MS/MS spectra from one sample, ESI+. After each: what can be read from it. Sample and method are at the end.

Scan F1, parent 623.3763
86.0966 [3] 98.0602 [6] [C5H8NO+] 126.0550 [7] [C6H8NO2+] 167.1179 [3]
171.1130 [8] [C8H15N2O2+] 183.1493 [12] [C10H19N2O+] 195.1130 [5] [C10H15N2O2+] 199.1078 [15] [C9H15N2O3+]
211.1443 [10] [C11H19N2O2+] 217.1186 [2] 219.1343 [11] [C9H19N2O4+] 296.1606 [4]
308.1964 [2] 314.1711 [8] [C14H24N3O5+] 316.1868 [19] [C14H26N3O5+] 395.2286 [3]
413.2398 [100] [C19H33N4O6+] 623.3770 [10] [C30H51N6O8+ precursor]
Which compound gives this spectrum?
C30H51N6O8+; most likely C30H50N6O8 as [M+H]+. No structure assigned. Eluted at 2.2 min.
Possible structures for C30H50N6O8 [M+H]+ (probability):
- CCC(C)C(NC(=O)C1CCCN1)C(=O)N1CCCC1C(=O)N1CCCC1C(=O)NC(C(=O)NC(C(=O)O)C(C)C)C(C)O (in silico): 18%
- something else: 82%

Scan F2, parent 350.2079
86.0967 [14] [C5H12N+] 87.0556 [4] [C3H7N2O+] 120.0809 [3] [C8H10N+] 138.0527 [14]
140.0684 [8] 150.0586 [9] 154.0840 [7] 157.0975 [13] [C7H13N2O2+]
173.1287 [49] [C8H17N2O2+] 185.0923 [8] [C8H13N2O3+] 201.1236 [9] [C9H17N2O3+] 219.1104 [5]
237.1213 [30] 251.1014 [8] 251.1378 [6] 253.1525 [16]
263.1395 [11] [C14H19N2O3+] 350.2071 [100] [C18H28N3O4+ precursor]
Annotation?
The ion is C18H28N3O4+. May be an in-source fragment. Eluted at 1.9 min.

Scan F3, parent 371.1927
84.0446 [100] [C4H6NO+] 86.0966 [44] [C5H12N+] 101.0711 [2] 129.0659 [96] [C5H9N2O2+]
132.1020 [35] [C6H14NO2+] 147.0767 [5] [C5H11N2O3+] 167.0816 [5] [C8H11N2O2+] 195.0766 [19] [C9H11N2O3+]
197.1286 [19] [C10H17N2O2+] 212.1032 [29] [C9H14N3O3+] 223.0717 [10] [C10H11N2O4+] 225.1238 [2]
240.0981 [59] [C10H14N3O4+] 242.1503 [3] 243.1341 [21] [C11H19N2O4+] 308.1604 [5] [C15H22N3O4+]
354.1663 [6] [C16H24N3O6+]
Best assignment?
C16H27N4O6+; most likely C16H26N4O6 as [M+H]+. No structure assigned. Eluted at 1.9 min.
Possible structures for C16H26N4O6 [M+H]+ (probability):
- CC(C)CC(NC(=O)C(CCC(N)=O)NC(=O)C1CCC(=O)N1)C(=O)O (in silico): 9%
- CCC(C)C(NC(=O)C(CCC(N)=O)NC(=O)C1CCC(=O)N1)C(=O)O (in silico): 3%
- something else: 88%

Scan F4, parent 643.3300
86.0966 [15] [C5H12N+] 102.0553 [6] [C4H8NO2+] 127.0866 [11] [C6H11N2O+] 155.0817 [60] [C7H11N2O2+]
185.1648 [7] [C10H21N2O+] 187.0719 [6] 197.1288 [8] [C10H17N2O2+] 212.1036 [5] [C9H14N3O3+]
215.1398 [6] [C10H19N2O3+] 243.1340 [7] [C11H19N2O4+] 256.1292 [13] [C11H18N3O4+] 284.1241 [100] [C12H18N3O5+]
300.1550 [7] [C13H22N3O5+] 369.2137 [24] 397.2088 [41] 468.2847 [7]
496.2772 [16] 643.3304 [44] [C28H47N6O11+ precursor]
Which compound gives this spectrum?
C28H47N6O11+; most likely C28H46N6O11 as [M+H]+. No structure assigned. Eluted at 1.9 min.

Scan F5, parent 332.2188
84.0446 [3] 86.0966 [100] [C5H12N+] 110.0714 [5] [C5H8N3+] 116.0706 [4]
118.0863 [10] [C5H12NO2+] 142.1228 [26] [C8H16NO+] 152.1071 [5] [C9H14NO+] 169.1336 [5] [C9H17N2O+]
173.1286 [10] [C8H17N2O2+] 183.1132 [3] 187.1442 [54] [C9H19N2O2+] 197.1286 [6] [C10H17N2O2+]
201.1234 [7] [C9H17N2O3+] 215.1394 [49] [C10H19N2O3+] 219.1342 [51] [C9H19N2O4+] 229.1183 [3]
314.2071 [6] [C15H28N3O4+] 332.2178 [3] [C15H30N3O5+ precursor]
Which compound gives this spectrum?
C15H30N3O5+; most likely C15H29N3O5 as [M+H]+. No structure assigned. Eluted at 1.9 min.
Possible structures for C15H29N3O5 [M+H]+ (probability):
- Ile-Thr-Val, CCC(C)C(N)C(=O)NC(C(=O)NC(C(=O)O)C(C)C)C(C)O: 28%
- Leu-Thr-Val, CC(C)CC(N)C(=O)NC(C(=O)NC(C(=O)O)C(C)C)C(C)O: 18%
- something else: 54%

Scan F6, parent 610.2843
124.0367 [1] 138.0526 [1] 150.0529 [2] [C6H9NNaO2+] 152.0319 [3] [C5H7NNaO3+]
170.0424 [3] [C5H9NNaO4+] 188.0681 [3] [C9H11NNaO2+] 191.1155 [1] 203.1154 [3] [C10H16N2NaO+]
237.1218 [2] [C10H18N2NaO3+] 249.0849 [1] [C10H14N2NaO4+] 279.0942 [2] [C8H15N4O7+] 285.1207 [4]
320.1580 [16] 348.1534 [14] [C15H23N3NaO5+] 366.1637 [14] 445.2048 [2] [C20H30N4NaO6+]
463.2162 [29] [C20H32N4NaO7+] 610.2849 [100] [C29H41N5NaO8+ precursor]
What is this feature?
C29H41N5NaO8+; most likely C29H41N5O8 as [M+Na]+. No structure assigned. Eluted at 2.5 min.
Possible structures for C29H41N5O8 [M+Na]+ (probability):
- CC(C)C(NC(=O)C1CCCN1)C(=O)NC(CCC(=O)O)C(=O)N1CCCC1C(=O)NC(Cc1ccccc1)C(=O)O: 25%
- CC(C)C(N)C(=O)N1CCCC1C(=O)NC(CCC(=O)O)C(=O)N1CCCC1C(=O)NC(Cc1ccccc1)C(=O)O (in silico): 6%
- something else: 69%

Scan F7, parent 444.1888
84.0446 [29] [C4H6NO+] 86.0966 [9] [C5H12N+] 101.0711 [10] [C4H9N2O+] 102.0551 [7] [C4H8NO2+]
130.0500 [90] [C5H8NO3+] 130.0647 [19] [C9H8N+] 132.0808 [11] [C9H10N+] 147.0765 [100] [C5H11N2O3+]
153.0655 [3] 159.0922 [6] [C10H11N2+] 170.0600 [3] 183.1493 [4] [C10H19N2O+]
187.0867 [13] [C11H11N2O+] 225.1022 [5] [C14H13N2O+] 253.0971 [3] 270.1237 [23] [C15H16N3O2+]
280.1086 [7] [C16H14N3O2+] 298.1183 [8] [C16H16N3O3+]
What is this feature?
C21H26N5O6+; most likely C21H25N5O6 as [M+H]+. No structure assigned. Likely class: Carboxylic acids and derivatives. Eluted at 2.1 min.
Possible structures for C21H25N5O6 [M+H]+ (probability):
- NC(=O)CCC(NC(=O)C(Cc1c[nH]c2ccccc12)NC(=O)C1CCC(=O)N1)C(=O)O (in silico): 19%
- something else: 81%

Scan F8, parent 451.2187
84.0445 [3] 102.0551 [5] [C4H8NO2+] 120.0809 [100] [C8H10N+] 138.0914 [4]
156.1021 [5] [C8H14NO2+] 183.1130 [21] [C9H15N2O2+] 201.1234 [35] [C9H17N2O3+] 211.1080 [5] [C10H15N2O3+]
223.1080 [46] [C11H15N2O3+] 229.1185 [11] [C10H17N2O4+]
What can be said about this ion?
The ion is C21H31N4O7+. Eluted at 1.9 min.

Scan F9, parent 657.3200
118.0862 [1] 142.0478 [1] 231.0740 [1] 274.1524 [3] [C13H21N3NaO2+]
316.1623 [2] 336.1525 [2] 344.1586 [1] 362.1692 [3] [C16H25N3NaO5+]
387.2365 [1] 441.2112 [1] 459.2216 [9] 484.2910 [1]
510.2689 [2] 556.2748 [23] [C26H39N5NaO7+] 595.3217 [14] [C29H44N6NaO6+] 613.2963 [3]
639.3121 [3] [C30H44N6NaO8+] 657.3226 [100] [C30H46N6NaO9+ precursor]
Which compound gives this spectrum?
C30H46N6NaO9+; most likely C30H46N6O9 as [M+Na]+. No structure assigned. Eluted at 2.2 min.
Possible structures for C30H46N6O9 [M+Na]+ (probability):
- CC(C)CC(NC(=O)C1CCCN1C(=O)C1CCC(=O)N1)C(=O)N1CCCC1C(=O)N1CCCC1C(=O)NC(C(=O)O)C(C)O (in silico): 13%
- CCC(C)C(NC(=O)C1CCCN1C(=O)C1CCC(=O)N1)C(=O)N1CCCC1C(=O)N1CCCC1C(=O)NC(C(=O)O)C(C)O (in silico): 7%
- something else: 80%

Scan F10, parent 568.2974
84.0445 [5] [C4H6NO+] 169.1335 [100] [C9H17N2O+] 195.0761 [4] 197.1283 [31] [C10H17N2O2+]
213.0868 [2] 231.1703 [4] [C11H23N2O3+] 241.0816 [5] [C10H13N2O5+] 255.0975 [4] [C11H15N2O5+]
292.1287 [2] 328.2228 [32] [C16H30N3O4+] 338.1343 [22] [C15H20N3O6+] 409.2079 [14] [C19H29N4O6+]
437.2028 [9] [C20H29N4O7+]
Best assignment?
C26H42N5O9+; most likely C26H41N5O9 as [M+H]+. No structure assigned. Likely class: Polypeptides. Eluted at 2.5 min.
Possible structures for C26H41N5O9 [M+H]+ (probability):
- CC(C)CC(NC(=O)C(NC(=O)C1CCCN1C(=O)C(CCC(=O)O)NC(=O)C1CCC(=O)N1)C(C)C)C(=O)O (in silico): 8%
- CCC(C)C(NC(=O)C(NC(=O)C1CCCN1C(=O)C(CCC(=O)O)NC(=O)C1CCC(=O)N1)C(C)C)C(=O)O (in silico): 3%
- something else: 89%

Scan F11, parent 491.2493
84.0444 [7] [C4H6NO+] 98.0600 [6] [C5H8NO+] 102.0550 [11] [C4H8NO2+] 118.0863 [11] [C5H12NO2+]
120.0807 [76] [C8H10N+] 183.1127 [31] [C9H15N2O2+] 199.1076 [72] [C9H15N2O3+] 217.1337 [70] [C13H17N2O+]
227.1026 [94] [C10H15N2O4+] 229.1183 [69] [C10H17N2O4+] 229.1513 [6] 245.1297 [52] [C14H17N2O2+]
247.1287 [12] [C10H19N2O5+] 326.1708 [10] [C15H24N3O5+] 344.1817 [100] [C15H26N3O6+] 374.1710 [31] [C19H24N3O5+]
392.1810 [8] [C19H26N3O6+] 491.2498 [90] [C24H35N4O7+ precursor]
Identity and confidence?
C24H35N4O7+; most likely C24H34N4O7 as [M+H]+. No structure assigned. Eluted at 2.4 min.
Possible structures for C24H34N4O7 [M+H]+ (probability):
- CC(C)C(NC(=O)C(CCC(=O)O)NC(=O)C1CCCN1C(=O)C(N)Cc1ccccc1)C(=O)O (in silico): 23%
- something else: 77%

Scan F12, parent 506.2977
84.0810 [31] [C5H10N+] 116.0707 [25] [C5H10NO2+] 129.1023 [100] [C6H13N2O+] 136.0758 [24] [C8H10NO+]
183.1495 [4] [C10H19N2O+] 210.1604 [8] [C11H20N3O+] 215.1395 [21] [C10H19N2O3+] 227.1391 [6] [C11H19N2O3+]
238.1552 [4] [C12H20N3O2+] 247.1445 [8] [C14H19N2O2+] 256.1657 [37] [C12H22N3O3+] 275.1390 [6] [C15H19N2O3+]
292.1655 [61] [C15H22N3O3+] 373.1843 [9] 373.2248 [15] [C20H29N4O3+] 374.2079 [4] [C20H28N3O4+]
391.2346 [67] [C20H31N4O4+] 506.2980 [11] [C25H40N5O6+ precursor]
Which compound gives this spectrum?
C25H40N5O6+; most likely C25H39N5O6 as [M+H]+. No structure assigned. Eluted at 1.8 min.
Possible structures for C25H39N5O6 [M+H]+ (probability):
- CC(C)C(NC(=O)C(CCCCN)NC(=O)C(N)Cc1ccc(O)cc1)C(=O)N1CCCC1C(=O)O (in silico): 22%
- something else: 78%

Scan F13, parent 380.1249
86.0965 [2] [C5H12N+] 120.0810 [2] [C8H10N+] 138.0527 [25] [C5H9NNaO2+] 152.0324 [1] [C5H7NNaO3+]
221.1031 [1] 233.1661 [1] 237.0668 [3] [C9H14N2NaO2S+] 249.0981 [2]
265.0617 [8] [C10H14N2NaO3S+] 283.0722 [31] [C10H16N2NaO4S+] 332.1223 [2] [C14H19N3NaO5+] 380.1256 [100] [C15H23N3NaO5S+ precursor]
What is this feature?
C15H23N3NaO5S+; most likely C15H23N3O5S as [M+Na]+. No structure assigned. Eluted at 2.0 min.
Possible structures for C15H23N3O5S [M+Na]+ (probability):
- CSCCC(NC(=O)C1CCC(=O)N1)C(=O)N1CCCC1C(=O)O (in silico): 20%
- something else: 80%

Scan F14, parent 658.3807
86.0966 [86] [C5H12N+] 171.1129 [27] [C8H15N2O2+] 181.0972 [71] [C9H13N2O2+] 183.1493 [38] [C10H19N2O+]
187.1443 [24] [C9H19N2O2+] 199.1078 [58] [C9H15N2O3+] 211.1443 [38] [C11H19N2O2+] 216.0980 [22] [C8H14N3O4+]
217.0821 [20] [C8H13N2O5+] 234.1082 [19] [C8H16N3O5+] 245.1132 [25] [C10H17N2O5+] 294.1809 [54] [C15H24N3O3+]
312.1916 [57] [C15H26N3O4+] 425.2767 [22] [C21H37N4O5+] 545.2934 [29] [C23H41N6O9+] 557.2754 [27]
596.3218 [17] 658.3749 [100] [C29H52N7O10+ precursor]
What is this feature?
C29H52N7O10+; most likely C29H51N7O10 as [M+H]+. No structure assigned. Eluted at 2.2 min.

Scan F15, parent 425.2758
86.0965 [18] [C5H12N+] 98.0601 [6] [C5H8NO+] 116.0706 [33] [C5H10NO2+] 126.0550 [5] [C6H8NO2+]
169.1336 [44] [C9H17N2O+] 183.1492 [58] [C10H19N2O+] 197.1285 [36] [C10H17N2O2+] 211.1442 [100] [C11H19N2O2+]
215.1393 [17] [C10H19N2O3+] 241.1546 [2] 282.2177 [4] 310.2122 [51] [C16H28N3O3+]
312.1913 [9] [C15H26N3O4+] 425.2759 [33] [C21H37N4O5+ precursor]
Annotation?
C21H37N4O5+; most likely C21H36N4O5 as [M+H]+. No structure assigned. Eluted at 2.3 min.
Possible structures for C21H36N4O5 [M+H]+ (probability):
- CC(C)CC(N)C(=O)N1CCCC1C(=O)NC(C(=O)N1CCCC1C(=O)O)C(C)C (in silico): 14%
- CCC(C)C(N)C(=O)N1CCCC1C(=O)NC(C(=O)N1CCCC1C(=O)O)C(C)C (in silico): 4%
- something else: 82%

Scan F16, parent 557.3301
86.0966 [88] [C5H12N+] 133.0608 [39] [C4H9N2O3+] 171.1129 [29] [C8H15N2O2+] 181.0973 [58] [C9H13N2O2+]
183.1493 [31] [C10H19N2O+] 187.1442 [50] [C9H19N2O2+] 197.1286 [13] [C10H17N2O2+] 199.1078 [49] [C9H15N2O3+]
211.1443 [34] [C11H19N2O2+] 215.1395 [22] [C10H19N2O3+] 246.1450 [27] [C10H20N3O4+] 294.1812 [43] [C15H24N3O3+]
312.1914 [52] [C15H26N3O4+] 397.2819 [18] [C20H37N4O4+] 425.2761 [18] [C21H37N4O5+] 427.2184 [14] [C19H31N4O7+]
444.2456 [43] [C19H34N5O7+] 557.3298 [100] [C25H45N6O8+ precursor]
Best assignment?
C25H45N6O8+; most likely C25H44N6O8 as [M+H]+. No structure assigned. Likely class: Polypeptides. Eluted at 2.1 min.

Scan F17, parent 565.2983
190.0536 [4] 217.1183 [5] 237.1211 [3] [C10H18N2NaO3+] 270.1065 [3] [C9H17N3NaO5+]
323.1328 [15] [C12H20N4NaO5+] 336.1902 [2] [C15H27N3NaO4+] 349.1487 [3] [C14H22N4NaO5+] 367.1591 [13] [C14H24N4NaO6+]
376.1963 [4] 404.1907 [3] [C17H27N5NaO5+] 420.2217 [6] [C18H31N5NaO5+] 422.2010 [11] [C17H29N5NaO6+]
448.2155 [7] [C19H31N5NaO6+] 466.2273 [30] [C19H33N5NaO7+] 521.2708 [4] 547.2859 [10] [C24H40N6NaO7+]
548.2722 [3] 565.2963 [100] [C24H42N6NaO8+ precursor]
Best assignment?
C24H42N6NaO8+; most likely C24H42N6O8 as [M+Na]+. No structure assigned. Eluted at 1.8 min.

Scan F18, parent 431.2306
86.0966 [9] [C5H12N+] 116.0707 [46] [C5H10NO2+] 120.0809 [92] [C8H10N+] 141.1023 [84] [C7H13N2O+]
157.1333 [3] 169.0974 [100] [C8H13N2O2+] 217.1339 [25] [C13H17N2O+] 245.1287 [17] [C14H17N2O2+]
247.1111 [33] 263.1392 [36] [C14H19N2O3+] 288.1703 [4] 316.1657 [39] [C17H22N3O3+]
360.1926 [7] [C19H26N3O4+] 431.2297 [22] [C22H31N4O5+ precursor]
Annotation?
C22H31N4O5+; most likely C22H30N4O5 as [M+H]+. No structure assigned. Eluted at 2.2 min.
Possible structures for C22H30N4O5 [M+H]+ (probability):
- CC(N)C(=O)N1CCCC1C(=O)NC(Cc1ccccc1)C(=O)N1CCCC1C(=O)O (in silico): 22%
- something else: 78%

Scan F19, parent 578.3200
86.0965 [9] [C5H12N+] 87.0554 [2] 110.0712 [3] 116.0706 [48] [C5H10NO2+]
136.0757 [45] [C8H10NO+] 173.1285 [78] [C8H17N2O2+] 201.1233 [100] [C9H17N2O3+] 235.1441 [11] [C13H19N2O2+]
255.1702 [13] [C13H23N2O3+] 262.1070 [3] 263.1389 [6] [C14H19N2O3+] 279.1337 [46] [C14H19N2O4+]
291.1696 [2] 300.1914 [69] [C14H26N3O4+] 346.1769 [3] 418.2341 [3]
435.2597 [6] [C22H35N4O5+] 463.2543 [8] [C23H35N4O6+]
Annotation?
C28H44N5O8+; most likely C28H43N5O8 as [M+H]+. No structure assigned. Eluted at 2.4 min.
Possible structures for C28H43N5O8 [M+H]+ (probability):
- CC(C)CC(NC(=O)C(N)CO)C(=O)NC(C(=O)NC(Cc1ccc(O)cc1)C(=O)N1CCCC1C(=O)O)C(C)C (in silico): 10%
- something else: 90%

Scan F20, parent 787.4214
86.0966 [48] [C5H12N+] 133.0606 [19] [C4H9N2O3+] 171.1130 [25] [C8H15N2O2+] 181.0973 [54] [C9H13N2O2+]
187.1439 [20] [C9H19N2O2+] 199.1075 [31] [C9H15N2O3+] 203.1026 [27] [C8H15N2O4+] 215.1394 [7] [C10H19N2O3+]
231.0980 [43] [C9H15N2O5+] 246.1456 [16] 294.1812 [25] [C15H24N3O3+] 312.1920 [11] [C15H26N3O4+]
344.1832 [6] 427.2179 [17] 444.2455 [100] 557.3312 [7]
637.3560 [7] 655.3675 [10] [C30H51N6O10+]
Best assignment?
C34H59N8O13+; most likely C34H58N8O13 as [M+H]+. No structure assigned. Eluted at 2.3 min.

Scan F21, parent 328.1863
84.0446 [13] [C4H6NO+] 86.0966 [14] [C5H12N+] 98.0601 [2] 116.0707 [16] [C5H10NO2+]
118.0863 [100] [C5H12NO2+] 138.0914 [6] [C8H12NO+] 155.1180 [5] [C8H15N2O+] 169.1336 [10] [C9H17N2O+]
183.1130 [80] [C9H15N2O2+] 183.1484 [10] [C10H19N2O+] 185.1650 [8] [C10H21N2O+] 197.1285 [8] [C10H17N2O2+]
211.1082 [8] [C10H15N2O3+] 211.1440 [8] [C11H19N2O2+] 213.1599 [3] 215.1394 [59] [C10H19N2O3+]
229.1549 [63] [C11H21N2O3+]
Identity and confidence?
C15H26N3O5+; most likely C15H25N3O5 as [M+H]+. No structure assigned. Eluted at 1.9 min.
Possible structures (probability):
- CC(C)C(NC(=O)C(NC(=O)C1CCC(=O)N1)C(C)C)C(=O)O as [M+H]+ (in silico): 19%
- Glu-Val-Val, CC(C)C(NC(=O)C(NC(=O)C(N)CCC(=O)O)C(C)C)C(=O)O as [M+H-H2O]+: 3%
- something else: 78%

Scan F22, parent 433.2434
86.0966 [10] [C5H12N+] 89.0599 [6] 116.0707 [80] [C5H10NO2+] 120.0808 [66] [C8H10N+]
133.0860 [4] 173.1284 [3] 187.1078 [83] [C8H15N2O3+] 195.0744 [2]
201.1236 [2] 219.1495 [67] [C13H19N2O+] 233.1503 [2] 237.1210 [22] [C10H18N2NaO3+]
247.1442 [55] [C14H19N2O2+] 294.1425 [7] [C12H21N3NaO4+] 318.1809 [17] [C17H24N3O3+] 334.1736 [64] [C15H25N3NaO4+]
416.2572 [2] 433.2426 [100] [C20H34N4NaO5+ precursor]
Annotation?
C20H34N4NaO5+; most likely C20H34N4O5 as [M+Na]+. No structure assigned. Eluted at 2.1 min.

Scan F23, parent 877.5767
86.0965 [30] [C5H12N+] 98.0601 [2] 116.0706 [16] [C5H10NO2+] 183.1491 [46] [C10H19N2O+]
211.1441 [67] [C11H19N2O2+] 229.1546 [39] [C11H21N2O3+] 324.2279 [30] [C17H30N3O3+] 326.2072 [7] [C16H28N3O4+]
439.2914 [100]
Best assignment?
The ion is C44H77N8O10+. Eluted at 2.6 min.

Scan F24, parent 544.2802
98.0601 [16] [C5H8NO+] 126.0550 [15] [C6H8NO2+] 150.0585 [9] [C5H12NO2S+] 167.1181 [5] [C9H15N2O+]
171.1130 [18] [C8H15N2O2+] 173.1287 [22] [C8H17N2O2+] 181.0973 [29] [C9H13N2O2+] 195.1129 [10] [C10H15N2O2+]
199.1079 [20] [C9H15N2O3+] 201.1234 [13] [C9H17N2O3+] 249.1269 [11] 252.1341 [5] [C12H18N3O3+]
280.1655 [11] [C14H22N3O3+] 296.1603 [13] [C14H22N3O4+] 367.2341 [6] [C18H31N4O4+] 395.2290 [9] [C19H31N4O5+]
447.2275 [11] [C19H35N4O6S+] 544.2803 [100] [C24H42N5O7S+ precursor]
What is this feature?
C24H42N5O7S+; most likely C24H41N5O7S as [M+H]+. No structure assigned. Eluted at 2.0 min.
Possible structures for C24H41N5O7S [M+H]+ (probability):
- CSCCC(NC(=O)C(NC(=O)C(NC(=O)C1CCCN1C(=O)C1CCCN1)C(C)O)C(C)C)C(=O)O (in silico): 22%
- something else: 78%

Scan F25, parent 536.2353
116.0708 [4] 120.0810 [8] [C8H10N+] 141.0658 [3] 157.0975 [41] [C7H13N2O2+]
159.0767 [13] [C6H11N2O3+] 166.0865 [14] [C9H12NO2+] 167.0816 [6] [C8H11N2O2+] 185.0923 [68] [C8H13N2O3+]
187.0721 [4] 203.1033 [4] [C8H15N2O4+] 207.1135 [3] 235.1076 [3]
238.1195 [3] 253.1185 [31] [C12H17N2O4+] 284.1229 [4] 332.1608 [11] [C17H22N3O4+]
350.1717 [100] [C17H24N3O5+] 371.1568 [3]
What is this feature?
C24H34N5O9+; most likely C24H33N5O9 as [M+H]+. No structure assigned. Likely class: Polypeptides. Eluted at 2.1 min.
Possible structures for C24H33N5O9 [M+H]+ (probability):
- CC(NC(=O)C(N)CC(=O)O)C(=O)N1CCCC1C(=O)NC(CO)C(=O)NC(Cc1ccccc1)C(=O)O (in silico): 12%
- CC(N)C(=O)NC(CC(=O)O)C(=O)N1CCCC1C(=O)NC(CO)C(=O)NC(Cc1ccccc1)C(=O)O (in silico): 6%
- something else: 82%

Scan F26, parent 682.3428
86.0968 [6] [C5H12N+] 116.0713 [6] [C5H10NO2+] 127.0869 [13] [C6H11N2O+] 155.0817 [100] [C7H11N2O2+]
183.1494 [100] [C10H19N2O+] 185.0927 [7] [C8H13N2O3+] 211.1454 [5] 213.0875 [16] [C9H13N2O4+]
240.1711 [23] [C12H22N3O2+] 252.1348 [32] [C12H18N3O3+] 318.1300 [33] 337.2237 [77]
365.2191 [41] [C18H29N4O4+] 577.3006 [5] 682.3423 [56] [C30H48N7O11+ precursor]
What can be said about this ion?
C30H48N7O11+; most likely C30H47N7O11 as [M+H]+. No structure assigned. Eluted at 2.0 min.

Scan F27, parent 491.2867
86.0966 [13] [C5H12N+] 116.0707 [4] [C5H10NO2+] 136.0758 [7] [C8H10NO+] 182.0811 [2]
185.1650 [12] [C10H21N2O+] 213.1600 [6] [C11H21N2O2+] 279.1339 [100] [C14H19N2O4+]
What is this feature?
C25H39N4O6+; most likely C25H38N4O6 as [M+H]+. No structure assigned. Eluted at 2.2 min.
Possible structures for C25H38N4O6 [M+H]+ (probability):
- CCC(C)C(NC(=O)C(N)C(C)C)C(=O)N1CCCC1C(=O)NC(Cc1ccc(O)cc1)C(=O)O (in silico): 5%
- CC(C)CC(N)C(=O)NC(C(=O)N1CCCC1C(=O)NC(Cc1ccc(O)cc1)C(=O)O)C(C)C (in silico): 3%
- CCC(C)C(N)C(=O)NC(C(=O)N1CCCC1C(=O)NC(Cc1ccc(O)cc1)C(=O)O)C(C)C (in silico): 3%
- CC(C)CC(NC(=O)C(N)C(C)C)C(=O)N1CCCC1C(=O)NC(Cc1ccc(O)cc1)C(=O)O (in silico): 3%
- something else: 86%

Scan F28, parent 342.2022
84.0445 [13] [C4H6NO+] 86.0965 [100] [C5H12N+] 118.0862 [20] [C5H12NO2+] 132.1018 [73] [C6H14NO2+]
138.0913 [4] [C8H12NO+] 155.1180 [4] 183.1129 [54] [C9H15N2O2+] 183.1489 [42] [C10H19N2O+]
197.1283 [13] [C10H17N2O2+] 211.1088 [5] [C10H15N2O3+] 211.1440 [21] [C11H19N2O2+] 229.1546 [23] [C11H21N2O3+]
245.1859 [6] [C12H25N2O3+]
What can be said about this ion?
The ion is C16H28N3O5+. Eluted at 2.4 min.

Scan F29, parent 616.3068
155.0814 [1] 273.1313 [1] 292.1270 [3] [C12H19N3NaO4+] 359.2059 [22]
373.2222 [2] 387.1993 [2] 405.2116 [4] [C18H30N4NaO5+] 430.2427 [1]
456.2582 [3] 501.2797 [6] [C23H38N6NaO5+] 502.2640 [15] 511.3015 [2]
527.2957 [42] [C25H40N6NaO5+] 555.2917 [1] 571.2843 [1] 572.3168 [1]
599.2806 [45] [C27H40N6NaO8+] 616.3073 [100] [C27H43N7NaO8+ precursor]
What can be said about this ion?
C27H43N7NaO8+; most likely C27H43N7O8 as [M+Na]+. No structure assigned. Eluted at 1.9 min.

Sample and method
Organisms in the study include: Pseudomonas, Bacillus
MS platform: Q Exactive
Medium: LB
Time: 96 hours
Project: Pseud Bac timecourse
Repository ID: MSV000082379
